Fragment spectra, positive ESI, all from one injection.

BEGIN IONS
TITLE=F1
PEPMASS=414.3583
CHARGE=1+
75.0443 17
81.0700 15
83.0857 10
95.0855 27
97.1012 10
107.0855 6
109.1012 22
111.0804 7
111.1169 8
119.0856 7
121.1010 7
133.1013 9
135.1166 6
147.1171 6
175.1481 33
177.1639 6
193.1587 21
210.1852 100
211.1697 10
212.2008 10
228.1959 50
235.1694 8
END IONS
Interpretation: Tentative composition C24H48NO4+. (p = 0.85). Observed at 11.2 min.
Peak formulas, by exact mass: m/z 75.0443 C3H7O2+; m/z 81.0700 C6H9+; m/z 83.0857 C6H11+; m/z 95.0855 C7H11+; m/z 97.1012 C7H13+; m/z 107.0855 C8H11+; m/z 109.1012 C8H13+; m/z 111.0804 C7H11O+; m/z 111.1169 C8H15+; m/z 119.0856 C9H11+; m/z 121.1010 C9H13+; m/z 133.1013 C10H13+; m/z 135.1166 C10H15+; m/z 147.1171 C11H15+; m/z 175.1481 C13H19+; m/z 177.1639 C13H21+; m/z 193.1587 C13H21O+; m/z 210.1852 C13H24NO+; m/z 211.1697 C13H23O2+; m/z 212.2008 C13H26NO+; m/z 228.1959 C13H26NO2+ loss of C11H22O2

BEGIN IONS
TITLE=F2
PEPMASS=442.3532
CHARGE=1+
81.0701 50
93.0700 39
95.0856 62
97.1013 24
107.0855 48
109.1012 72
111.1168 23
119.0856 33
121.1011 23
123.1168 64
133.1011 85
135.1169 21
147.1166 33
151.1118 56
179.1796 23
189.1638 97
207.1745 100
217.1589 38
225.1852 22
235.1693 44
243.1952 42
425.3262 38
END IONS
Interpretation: The ion is C25H48NO5+. Likely class: Fatty Acyls. (p = 1.00). Observed at 11.3 min.
Peak formulas, by exact mass: m/z 81.0701 C6H9+; m/z 93.0700 C7H9+; m/z 95.0856 C7H11+; m/z 97.1013 C7H13+; m/z 107.0855 C8H11+; m/z 109.1012 C8H13+; m/z 111.1168 C8H15+; m/z 119.0856 C9H11+; m/z 121.1011 C9H13+; m/z 123.1168 C9H15+; m/z 133.1011 C10H13+; m/z 135.1169 C10H15+; m/z 147.1166 C11H15+; m/z 151.1118 C10H15O+; m/z 179.1796 C13H23+; m/z 189.1638 C14H21+; m/z 207.1745 C14H23O+; m/z 217.1589 C15H21O+; m/z 225.1852 C14H25O2+; m/z 235.1693 C15H23O2+; m/z 243.1952 C14H27O3+ loss of C11H21NO2; m/z 425.3262 C25H45O5+ loss of NH3

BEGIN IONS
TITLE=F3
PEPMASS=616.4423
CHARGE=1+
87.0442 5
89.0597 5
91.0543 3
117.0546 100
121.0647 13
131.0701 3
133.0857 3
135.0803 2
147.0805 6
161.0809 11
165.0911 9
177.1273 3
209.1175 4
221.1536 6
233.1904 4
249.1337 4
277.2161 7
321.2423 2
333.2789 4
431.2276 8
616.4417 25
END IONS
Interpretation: Likely formula C33H58O9 ([M+NH4]+, ion C33H62NO9+). Likely class: Benzene and substituted derivatives. (p = 0.99). Observed at 11.3 min.
Peak formulas, by exact mass: m/z 87.0442 C4H7O2+; m/z 117.0546 C5H9O3+; m/z 121.0647 C8H9O+; m/z 147.0805 C10H11O+; m/z 161.0809 C7H13O4+; m/z 165.0911 C10H13O2+; m/z 209.1175 C12H17O3+; m/z 221.1536 C14H21O2+; m/z 233.1904 C16H25O+; m/z 277.2161 C18H29O2+; m/z 431.2276 C21H35O9+ loss of C12H27N; m/z 616.4417 C33H62NO9+ precursor

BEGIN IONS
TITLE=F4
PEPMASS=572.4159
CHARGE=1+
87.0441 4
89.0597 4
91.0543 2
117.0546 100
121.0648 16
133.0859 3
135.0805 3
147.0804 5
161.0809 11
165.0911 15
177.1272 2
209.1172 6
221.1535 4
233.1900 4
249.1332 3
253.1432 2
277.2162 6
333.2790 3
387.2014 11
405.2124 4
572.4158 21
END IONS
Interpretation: Likely formula C31H54O8 ([M+NH4]+, ion C31H58NO8+). Likely class: Phenol ethers. (p = 0.98). Observed at 11.3 min.
Possible structures for C31H54O8 [M+NH4]+ (probability): CCCCCCCCCCCCc1ccc(OCCOCCOCCOCCOCCOCC(=O)OC)cc1 (in silico): 0.18; none of these: 0.82
Peak formulas, by exact mass: m/z 87.0441 C4H7O2+; m/z 117.0546 C5H9O3+; m/z 121.0648 C8H9O+; m/z 147.0804 C10H11O+; m/z 161.0809 C7H13O4+; m/z 165.0911 C10H13O2+; m/z 209.1172 C12H17O3+; m/z 221.1535 C14H21O2+; m/z 277.2162 C18H29O2+; m/z 387.2014 C19H31O8+ loss of C12H27N; m/z 572.4158 C31H58NO8+ precursor

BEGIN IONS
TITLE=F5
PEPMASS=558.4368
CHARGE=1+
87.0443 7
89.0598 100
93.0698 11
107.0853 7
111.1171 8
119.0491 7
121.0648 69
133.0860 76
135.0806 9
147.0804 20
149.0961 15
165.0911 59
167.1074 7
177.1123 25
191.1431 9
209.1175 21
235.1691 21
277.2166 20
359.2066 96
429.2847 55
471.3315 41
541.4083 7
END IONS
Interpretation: Tentative composition C31H60NO7+. (p = 0.87). Observed at 11.3 min.
Peak formulas, by exact mass: m/z 87.0443 C4H7O2+; m/z 93.0698 C7H9+; m/z 107.0853 C8H11+; m/z 111.1171 C8H15+; m/z 119.0491 C8H7O+; m/z 121.0648 C8H9O+; m/z 135.0806 C9H11O+; m/z 147.0804 C10H11O+; m/z 149.0961 C10H13O+; m/z 165.0911 C10H13O2+; m/z 167.1074 C10H15O2+; m/z 191.1431 C13H19O+; m/z 209.1175 C12H17O3+; m/z 235.1691 C15H23O2+; m/z 277.2166 C18H29O2+; m/z 359.2066 C18H31O7+ loss of C13H29N; m/z 429.2847 C23H41O7+ loss of C8H19N; m/z 471.3315 C26H47O7+ loss of C5H13N; m/z 541.4083 C31H57O7+ loss of NH3

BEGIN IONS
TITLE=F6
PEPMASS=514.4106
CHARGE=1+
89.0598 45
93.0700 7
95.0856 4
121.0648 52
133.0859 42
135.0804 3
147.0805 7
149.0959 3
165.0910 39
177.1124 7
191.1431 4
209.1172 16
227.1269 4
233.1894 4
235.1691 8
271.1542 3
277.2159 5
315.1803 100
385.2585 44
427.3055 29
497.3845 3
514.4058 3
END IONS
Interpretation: Likely formula C29H52O6 ([M+NH4]+, ion C29H56NO6+). Likely class: Benzene and substituted derivatives. (p = 0.94). Observed at 11.3 min.
Peak formulas, by exact mass: m/z 93.0700 C7H9+; m/z 121.0648 C8H9O+; m/z 147.0805 C10H11O+; m/z 165.0910 C10H13O2+; m/z 209.1172 C12H17O3+; m/z 227.1269 C12H19O4+; m/z 233.1894 C16H25O+; m/z 235.1691 C15H23O2+; m/z 277.2159 C18H29O2+; m/z 315.1803 C16H27O6+ loss of C13H29N; m/z 385.2585 C21H37O6+ loss of C8H19N; m/z 427.3055 C24H43O6+ loss of C5H13N; m/z 514.4058 C29H56NO6+ precursor

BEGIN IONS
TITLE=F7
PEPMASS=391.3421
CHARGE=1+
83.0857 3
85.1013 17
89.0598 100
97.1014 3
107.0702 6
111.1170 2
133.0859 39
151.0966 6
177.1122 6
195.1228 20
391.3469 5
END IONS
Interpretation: The ion is C22H47O5+. Likely class: Organooxygen compounds. (p = 1.00). Observed at 11.4 min.
Peak formulas, by exact mass: m/z 85.1013 C6H13+; m/z 107.0702 C4H11O3+; m/z 151.0966 C6H15O4+; m/z 195.1228 C8H19O5+ loss of C14H28

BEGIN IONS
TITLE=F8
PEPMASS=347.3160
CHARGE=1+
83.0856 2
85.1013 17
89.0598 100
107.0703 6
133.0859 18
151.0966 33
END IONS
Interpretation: The ion is C20H43O4+. (p = 1.00). Observed at 11.4 min.
Peak formulas, by exact mass: m/z 85.1013 C6H13+; m/z 107.0703 C4H11O3+; m/z 151.0966 C6H15O4+ loss of C14H28

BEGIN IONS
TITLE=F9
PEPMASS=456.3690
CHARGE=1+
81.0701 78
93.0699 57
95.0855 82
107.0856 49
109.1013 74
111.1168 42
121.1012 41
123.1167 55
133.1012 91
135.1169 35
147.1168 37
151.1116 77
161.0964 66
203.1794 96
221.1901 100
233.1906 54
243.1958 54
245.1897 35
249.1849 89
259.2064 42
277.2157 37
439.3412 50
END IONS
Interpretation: Tentative composition C26H50NO5+. Another ion of the same compound would help confirm this. (p = 0.69). Observed at 11.4 min.
Peak formulas, by exact mass: m/z 81.0701 C6H9+; m/z 93.0699 C7H9+; m/z 95.0855 C7H11+; m/z 107.0856 C8H11+; m/z 109.1013 C8H13+; m/z 111.1168 C8H15+; m/z 121.1012 C9H13+; m/z 123.1167 C9H15+; m/z 133.1012 C10H13+; m/z 135.1169 C10H15+; m/z 147.1168 C11H15+; m/z 151.1116 C10H15O+; m/z 161.0964 C11H13O+; m/z 203.1794 C15H23+; m/z 221.1901 C15H25O+; m/z 233.1906 C16H25O+; m/z 243.1958 C14H27O3+; m/z 245.1897 C17H25O+; m/z 249.1849 C16H25O2+; m/z 439.3412 C26H47O5+ loss of NH3

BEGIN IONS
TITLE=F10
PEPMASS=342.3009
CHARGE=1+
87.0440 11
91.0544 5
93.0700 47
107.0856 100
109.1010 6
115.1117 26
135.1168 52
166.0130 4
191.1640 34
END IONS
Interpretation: Tentative composition C20H40NO3+. (p = 0.69). Observed at 11.4 min.
Peak formulas, by exact mass: m/z 87.0440 C4H7O2+; m/z 91.0544 C7H7+; m/z 93.0700 C7H9+; m/z 107.0856 C8H11+; m/z 109.1010 C8H13+; m/z 115.1117 C7H15O+; m/z 135.1168 C10H15+; m/z 191.1640 C10H23O3+ loss of C10H17N

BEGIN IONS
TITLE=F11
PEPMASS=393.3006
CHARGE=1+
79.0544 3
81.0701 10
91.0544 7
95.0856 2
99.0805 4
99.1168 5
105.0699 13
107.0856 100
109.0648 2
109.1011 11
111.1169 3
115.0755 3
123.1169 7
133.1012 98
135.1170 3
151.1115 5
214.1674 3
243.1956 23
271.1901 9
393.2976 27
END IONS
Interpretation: The ion is C24H41O4+. (p = 0.99). Observed at 11.4 min.
Peak formulas, by exact mass: m/z 81.0701 C6H9+; m/z 91.0544 C7H7+; m/z 99.1168 C7H15+; m/z 105.0699 C8H9+; m/z 107.0856 C8H11+; m/z 109.1011 C8H13+; m/z 123.1169 C9H15+; m/z 133.1012 C10H13+; m/z 151.1115 C10H15O+; m/z 243.1956 C14H27O3+ loss of C10H14O; m/z 271.1901 C15H27O4+ loss of C9H14; m/z 393.2976 C24H41O4+ precursor

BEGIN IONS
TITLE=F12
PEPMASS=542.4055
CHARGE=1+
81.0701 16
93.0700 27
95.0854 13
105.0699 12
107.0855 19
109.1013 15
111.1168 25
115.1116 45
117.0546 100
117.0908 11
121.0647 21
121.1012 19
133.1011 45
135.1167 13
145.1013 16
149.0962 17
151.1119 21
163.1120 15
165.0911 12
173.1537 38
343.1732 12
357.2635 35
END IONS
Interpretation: Tentative composition C30H56NO7+. (p = 0.87). Observed at 11.5 min.
Peak formulas, by exact mass: m/z 81.0701 C6H9+; m/z 93.0700 C7H9+; m/z 95.0854 C7H11+; m/z 105.0699 C8H9+; m/z 107.0855 C8H11+; m/z 109.1013 C8H13+; m/z 111.1168 C8H15+; m/z 115.1116 C7H15O+; m/z 117.0546 C5H9O3+; m/z 117.0908 C6H13O2+; m/z 121.0647 C8H9O+; m/z 121.1012 C9H13+; m/z 133.1011 C10H13+; m/z 135.1167 C10H15+; m/z 145.1013 C11H13+; m/z 149.0962 C10H13O+; m/z 151.1119 C10H15O+; m/z 163.1120 C11H15O+; m/z 165.0911 C10H13O2+; m/z 173.1537 C10H21O2+; m/z 357.2635 C20H37O5+ loss of C10H19NO2

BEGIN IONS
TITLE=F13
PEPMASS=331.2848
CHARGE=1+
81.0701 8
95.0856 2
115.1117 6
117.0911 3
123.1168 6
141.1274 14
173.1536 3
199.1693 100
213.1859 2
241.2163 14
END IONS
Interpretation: Likely formula C19H38O4 ([M+H]+, ion C19H39O4+). Likely class: Fatty Acyls. (p = 0.99). Observed at 11.5 min.
Peak formulas, by exact mass: m/z 81.0701 C6H9+; m/z 115.1117 C7H15O+; m/z 123.1168 C9H15+; m/z 141.1274 C9H17O+ loss of C10H22O3; m/z 199.1693 C12H23O2+ loss of C7H16O2; m/z 241.2163 C15H29O2+ loss of C4H10O2

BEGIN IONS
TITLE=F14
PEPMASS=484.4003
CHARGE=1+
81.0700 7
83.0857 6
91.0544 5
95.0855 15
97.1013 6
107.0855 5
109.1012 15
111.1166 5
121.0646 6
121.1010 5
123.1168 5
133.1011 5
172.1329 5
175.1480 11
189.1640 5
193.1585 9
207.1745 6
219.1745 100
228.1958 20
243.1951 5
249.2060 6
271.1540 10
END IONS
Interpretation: Tentative composition C28H54NO5+. (p = 0.72). Observed at 11.5 min.
Peak formulas, by exact mass: m/z 81.0700 C6H9+; m/z 83.0857 C6H11+; m/z 91.0544 C7H7+; m/z 95.0855 C7H11+; m/z 97.1013 C7H13+; m/z 107.0855 C8H11+; m/z 109.1012 C8H13+; m/z 111.1166 C8H15+; m/z 121.0646 C8H9O+; m/z 121.1010 C9H13+; m/z 123.1168 C9H15+; m/z 133.1011 C10H13+; m/z 172.1329 C9H18NO2+; m/z 175.1480 C13H19+; m/z 189.1640 C14H21+; m/z 193.1585 C13H21O+; m/z 207.1745 C14H23O+; m/z 219.1745 C15H23O+; m/z 228.1958 C13H26NO2+; m/z 243.1951 C14H27O3+; m/z 249.2060 C13H29O4+; m/z 271.1540 C14H23O5+

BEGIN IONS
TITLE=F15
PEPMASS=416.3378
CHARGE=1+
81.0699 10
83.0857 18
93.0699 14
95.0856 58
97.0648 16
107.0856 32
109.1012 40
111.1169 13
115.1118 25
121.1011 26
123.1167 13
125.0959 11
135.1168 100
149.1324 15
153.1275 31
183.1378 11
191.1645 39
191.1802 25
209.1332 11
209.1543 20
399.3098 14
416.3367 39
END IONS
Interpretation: Tentative composition C23H46NO5+. (p = 0.89). Observed at 11.5 min.
Peak formulas, by exact mass: m/z 81.0699 C6H9+; m/z 83.0857 C6H11+; m/z 93.0699 C7H9+; m/z 95.0856 C7H11+; m/z 97.0648 C6H9O+; m/z 107.0856 C8H11+; m/z 109.1012 C8H13+; m/z 111.1169 C8H15+; m/z 115.1118 C7H15O+; m/z 121.1011 C9H13+; m/z 123.1167 C9H15+; m/z 125.0959 C8H13O+; m/z 135.1168 C10H15+; m/z 149.1324 C11H17+; m/z 153.1275 C10H17O+; m/z 183.1378 C11H19O2+; m/z 191.1645 C10H23O3+; m/z 191.1802 C14H23+; m/z 209.1332 C16H17+; m/z 209.1543 C13H21O2+; m/z 399.3098 C23H43O5+ loss of NH3; m/z 416.3367 C23H46NO5+ precursor

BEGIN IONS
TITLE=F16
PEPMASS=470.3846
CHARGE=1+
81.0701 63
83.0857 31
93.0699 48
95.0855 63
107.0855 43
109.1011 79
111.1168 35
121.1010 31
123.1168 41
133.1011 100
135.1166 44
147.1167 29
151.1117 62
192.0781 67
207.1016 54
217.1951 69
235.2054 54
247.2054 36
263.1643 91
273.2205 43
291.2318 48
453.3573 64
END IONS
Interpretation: Likely formula C27H48O5 ([M+NH4]+, ion C27H52NO5+). Likely class: Fatty Acyls. (p = 0.96). Observed at 11.6 min.
Peak formulas, by exact mass: m/z 81.0701 C6H9+; m/z 83.0857 C6H11+; m/z 93.0699 C7H9+; m/z 95.0855 C7H11+; m/z 107.0855 C8H11+; m/z 109.1011 C8H13+; m/z 111.1168 C8H15+; m/z 121.1010 C9H13+; m/z 123.1168 C9H15+; m/z 133.1011 C10H13+; m/z 135.1166 C10H15+; m/z 147.1167 C11H15+; m/z 151.1117 C10H15O+; m/z 192.0781 C11H12O3+•; m/z 207.1016 C12H15O3+; m/z 217.1951 C16H25+; m/z 235.2054 C16H27O+; m/z 247.2054 C17H27O+; m/z 453.3573 C27H49O5+ loss of NH3

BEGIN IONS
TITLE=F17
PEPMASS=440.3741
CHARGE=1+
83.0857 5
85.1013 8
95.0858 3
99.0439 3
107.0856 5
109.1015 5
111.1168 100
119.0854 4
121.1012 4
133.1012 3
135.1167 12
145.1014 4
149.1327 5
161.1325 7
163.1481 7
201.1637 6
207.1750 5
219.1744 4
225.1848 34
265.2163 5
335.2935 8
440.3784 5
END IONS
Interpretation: Tentative composition C26H50NO4+. (p = 0.84). Observed at 11.6 min.
Peak formulas, by exact mass: m/z 83.0857 C6H11+; m/z 85.1013 C6H13+; m/z 107.0856 C8H11+; m/z 109.1015 C8H13+; m/z 111.1168 C8H15+; m/z 119.0854 C9H11+; m/z 135.1167 C10H15+; m/z 149.1327 C11H17+; m/z 161.1325 C12H17+; m/z 163.1481 C12H19+; m/z 201.1637 C15H21+; m/z 207.1750 C14H23O+; m/z 225.1848 C14H25O2+; m/z 265.2163 C17H29O2+ loss of C9H21NO2; m/z 335.2935 C22H39O2+ loss of C4H11NO2; m/z 440.3784 C26H50NO4+ precursor

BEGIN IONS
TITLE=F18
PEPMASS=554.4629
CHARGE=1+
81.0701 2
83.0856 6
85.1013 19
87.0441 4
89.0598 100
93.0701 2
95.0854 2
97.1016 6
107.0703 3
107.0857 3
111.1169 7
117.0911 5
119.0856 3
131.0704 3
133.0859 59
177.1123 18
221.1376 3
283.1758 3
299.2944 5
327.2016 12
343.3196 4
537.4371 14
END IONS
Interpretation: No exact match. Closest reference: Polidocanol, CCCCCCCCCCCCOCCOCCOCCOCCOCCOCCOCCOCCOCCO ([M+NH4]+ 600.4681), shifted by -46.0055 (-CH2O2). Formula C29H60O8, [M+NH4]+. Treat the relationship as a lead only. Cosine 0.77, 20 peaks. Observed at 11.6 min.
Peak formulas, by exact mass: m/z 83.0856 C6H11+; m/z 85.1013 C6H13+; m/z 87.0441 C4H7O2+; m/z 97.1016 C7H13+; m/z 107.0703 C4H11O3+; m/z 111.1169 C8H15+; m/z 117.0911 C6H13O2+; m/z 131.0704 C6H11O3+; m/z 283.1758 C12H27O7+; m/z 327.2016 C14H31O8+; m/z 537.4371 C29H61O8+ loss of NH3

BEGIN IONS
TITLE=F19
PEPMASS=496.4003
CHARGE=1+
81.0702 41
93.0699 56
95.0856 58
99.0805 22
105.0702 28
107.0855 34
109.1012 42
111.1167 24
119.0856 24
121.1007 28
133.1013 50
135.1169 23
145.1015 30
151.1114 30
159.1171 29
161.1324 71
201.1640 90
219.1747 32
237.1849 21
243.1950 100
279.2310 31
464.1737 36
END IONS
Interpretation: The ion is C29H54NO5+. (p = 1.00). Observed at 11.6 min.
Peak formulas, by exact mass: m/z 81.0702 C6H9+; m/z 93.0699 C7H9+; m/z 95.0856 C7H11+; m/z 99.0805 C6H11O+; m/z 105.0702 C8H9+; m/z 107.0855 C8H11+; m/z 109.1012 C8H13+; m/z 111.1167 C8H15+; m/z 119.0856 C9H11+; m/z 121.1007 C9H13+; m/z 133.1013 C10H13+; m/z 135.1169 C10H15+; m/z 145.1015 C11H13+; m/z 151.1114 C10H15O+; m/z 159.1171 C12H15+; m/z 161.1324 C12H17+; m/z 201.1640 C15H21+; m/z 219.1747 C15H23O+; m/z 237.1849 C15H25O2+; m/z 243.1950 C14H27O3+; m/z 279.2310 C18H31O2+

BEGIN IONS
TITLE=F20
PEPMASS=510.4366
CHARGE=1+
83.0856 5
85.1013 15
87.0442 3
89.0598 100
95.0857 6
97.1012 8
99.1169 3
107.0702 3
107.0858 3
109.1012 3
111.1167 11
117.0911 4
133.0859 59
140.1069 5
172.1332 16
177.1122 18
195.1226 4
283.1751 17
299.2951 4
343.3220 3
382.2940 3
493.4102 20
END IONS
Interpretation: Likely formula C27H56O7 ([M+NH4]+, ion C27H60NO7+). Likely class: Organooxygen compounds. (p = 0.96). Observed at 11.6 min.
Possible structures for C27H56O7 [M+NH4]+ (probability): CCCCCCCCCCCCCCCOCCOCCOCCOCCOCCOCCO: 0.50; none of these: 0.50
Peak formulas, by exact mass: m/z 83.0856 C6H11+; m/z 85.1013 C6H13+; m/z 95.0857 C7H11+; m/z 97.1012 C7H13+; m/z 111.1167 C8H15+; m/z 172.1332 C9H18NO2+; m/z 283.1751 C12H27O7+; m/z 493.4102 C27H57O7+ loss of NH3

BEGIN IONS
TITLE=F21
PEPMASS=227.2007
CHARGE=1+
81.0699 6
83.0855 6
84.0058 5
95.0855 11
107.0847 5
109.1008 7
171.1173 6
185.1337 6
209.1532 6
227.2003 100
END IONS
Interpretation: The ion is C14H27O2+. (p = 1.00). Observed at 11.6 min.
Peak formulas, by exact mass: m/z 81.0699 C6H9+ loss of C8H18O2; m/z 83.0855 C6H11+ loss of C8H16O2; m/z 95.0855 C7H11+ loss of C7H16O2; m/z 107.0847 C8H11+ loss of C6H16O2; m/z 109.1008 C8H13+ loss of C6H14O2; m/z 227.2003 C14H27O2+ precursor

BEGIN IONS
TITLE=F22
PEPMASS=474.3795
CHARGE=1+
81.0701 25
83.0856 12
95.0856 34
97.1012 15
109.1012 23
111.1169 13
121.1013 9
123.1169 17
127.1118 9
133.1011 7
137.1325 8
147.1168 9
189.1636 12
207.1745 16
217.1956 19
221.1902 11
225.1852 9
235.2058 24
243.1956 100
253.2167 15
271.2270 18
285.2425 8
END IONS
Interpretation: Tentative composition C26H52NO6+. (p = 0.75). Observed at 11.7 min.
Peak formulas, by exact mass: m/z 81.0701 C6H9+; m/z 83.0856 C6H11+; m/z 95.0856 C7H11+; m/z 97.1012 C7H13+; m/z 109.1012 C8H13+; m/z 111.1169 C8H15+; m/z 121.1013 C9H13+; m/z 123.1169 C9H15+; m/z 127.1118 C8H15O+; m/z 133.1011 C10H13+; m/z 137.1325 C10H17+; m/z 147.1168 C11H15+; m/z 189.1636 C14H21+; m/z 207.1745 C14H23O+; m/z 217.1956 C16H25+; m/z 221.1902 C15H25O+; m/z 225.1852 C14H25O2+; m/z 235.2058 C16H27O+; m/z 243.1956 C14H27O3+; m/z 253.2167 C16H29O2+; m/z 271.2270 C16H31O3+; m/z 285.2425 C17H33O3+ loss of C9H19NO3

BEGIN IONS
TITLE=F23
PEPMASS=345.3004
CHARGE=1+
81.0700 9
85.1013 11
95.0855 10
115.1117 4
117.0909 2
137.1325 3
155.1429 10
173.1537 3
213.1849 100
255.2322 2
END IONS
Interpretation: Likely formula C20H40O4 ([M+H]+, ion C20H41O4+). Likely class: Fatty Acyls. (p = 0.77). Observed at 11.7 min.
Peak formulas, by exact mass: m/z 81.0700 C6H9+; m/z 85.1013 C6H13+; m/z 95.0855 C7H11+; m/z 155.1429 C10H19O+ loss of C10H22O3; m/z 213.1849 C13H25O2+ loss of C7H16O2

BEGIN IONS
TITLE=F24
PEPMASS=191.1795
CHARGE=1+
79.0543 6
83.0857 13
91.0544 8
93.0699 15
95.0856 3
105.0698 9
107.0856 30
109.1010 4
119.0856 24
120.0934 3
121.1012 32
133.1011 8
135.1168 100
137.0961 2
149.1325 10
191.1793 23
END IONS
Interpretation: The ion is C14H23+. (p = 1.00). Observed at 11.7 min.
Peak formulas, by exact mass: m/z 79.0543 C6H7+ loss of C8H16; m/z 83.0857 C6H11+ loss of C8H12; m/z 91.0544 C7H7+ loss of C7H16; m/z 93.0699 C7H9+ loss of C7H14; m/z 105.0698 C8H9+ loss of C6H14; m/z 107.0856 C8H11+ loss of C6H12; m/z 109.1010 C8H13+ loss of C6H10; m/z 119.0856 C9H11+ loss of C5H12; m/z 121.1012 C9H13+ loss of C5H10; m/z 133.1011 C10H13+ loss of C4H10; m/z 135.1168 C10H15+ loss of C4H8; m/z 149.1325 C11H17+ loss of C3H6; m/z 191.1793 C14H23+ precursor

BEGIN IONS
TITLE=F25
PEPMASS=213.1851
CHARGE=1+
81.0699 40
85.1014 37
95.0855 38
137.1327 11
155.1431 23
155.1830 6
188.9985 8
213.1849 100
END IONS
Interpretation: The ion is C13H25O2+. May be an in-source fragment. (p = 1.00). Observed at 11.7 min.
Peak formulas, by exact mass: m/z 81.0699 C6H9+ loss of C7H16O2; m/z 85.1014 C6H13+ loss of C7H12O2; m/z 95.0855 C7H11+ loss of C6H14O2; m/z 137.1327 C10H17+ loss of C3H8O2; m/z 155.1431 C10H19O+ loss of C3H6O; m/z 213.1849 C13H25O2+ precursor

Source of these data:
Source given for the study: environmental samples
MS platform: Q Exactive
Preparation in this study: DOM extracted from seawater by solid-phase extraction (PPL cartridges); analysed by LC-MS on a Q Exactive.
Run details: extract: solid-phase extraction (PPL); setting: coral reef; method: Q Exactive LC-MS; material: coral reef seawater dissolved organic matter
Data set: DOM - Curacao Coral Reef
